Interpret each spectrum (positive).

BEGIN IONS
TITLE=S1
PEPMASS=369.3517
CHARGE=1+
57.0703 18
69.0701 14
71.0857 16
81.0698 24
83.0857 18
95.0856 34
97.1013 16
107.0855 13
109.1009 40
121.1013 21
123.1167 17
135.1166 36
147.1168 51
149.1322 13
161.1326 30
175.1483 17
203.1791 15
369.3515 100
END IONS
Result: Ion formula C27H45+; adduct and structure open. RT 0.2 min.
Annotated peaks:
- 369.3515 = precursor
- 203.1791 = C15H23+
- 175.1483 = C13H19+
- 161.1326 = C12H17+
- 149.1322 = C11H17+
- 147.1168 = C11H15+
- 135.1166 = C10H15+
- 123.1167 = C9H15+
- 121.1013 = C9H13+
- 109.1009 = C8H13+
- 107.0855 = C8H11+
- 97.1013 = C7H13+
- 95.0856 = C7H11+
- 83.0857 = C6H11+
- 81.0698 = C6H9+
- 71.0857 = C5H11+
- 69.0701 = C5H9+
- 57.0703 = C4H9+

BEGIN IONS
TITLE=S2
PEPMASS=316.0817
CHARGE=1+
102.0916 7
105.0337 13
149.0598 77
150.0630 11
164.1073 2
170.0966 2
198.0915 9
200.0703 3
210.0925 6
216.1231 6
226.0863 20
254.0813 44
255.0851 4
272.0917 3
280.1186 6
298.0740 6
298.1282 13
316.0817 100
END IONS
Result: Ion C16H14NO6+, likely [M+H]+ of C16H13NO6; structure open. RT 0.3 min.
Annotated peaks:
- 316.0817 = precursor
- 272.0917 = C15H14NO4+
- 254.0813 = C15H12NO3+
- 226.0863 = C14H12NO2+
- 200.0703 = C12H10NO2+
- 198.0915 = C13H12NO+
- 149.0598 = C9H9O2+
- 105.0337 = C7H5O+

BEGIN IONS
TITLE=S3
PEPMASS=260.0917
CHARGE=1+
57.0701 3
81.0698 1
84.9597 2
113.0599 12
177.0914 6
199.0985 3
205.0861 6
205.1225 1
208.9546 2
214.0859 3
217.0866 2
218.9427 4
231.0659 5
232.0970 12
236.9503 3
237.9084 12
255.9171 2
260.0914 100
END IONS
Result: Ion formula C14H14NO4+; adduct and structure open. RT 0.3 min.
Annotated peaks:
- 260.0914 = precursor
- 232.0970 = C13H14NO3+
- 231.0659 = C13H11O4+
- 217.0866 = C13H13O3+
- 214.0859 = C13H12NO2+
- 205.0861 = C12H13O3+
- 199.0985 = C13H13NO+•
- 177.0914 = C11H13O2+
- 113.0599 = C6H9O2+
- 81.0698 = C6H9+
- 57.0701 = C4H9+

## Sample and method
Mass spectrometer: Q Exactive
Preparation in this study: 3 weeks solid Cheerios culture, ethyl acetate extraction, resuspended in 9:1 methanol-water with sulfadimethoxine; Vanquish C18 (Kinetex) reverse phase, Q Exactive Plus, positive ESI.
Run type: standard
Extract: ethyl acetate
Method: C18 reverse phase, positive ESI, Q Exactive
Project: Chemical and Genetic Fungal Diversity
Tags: LCMS, ALTERNARIA
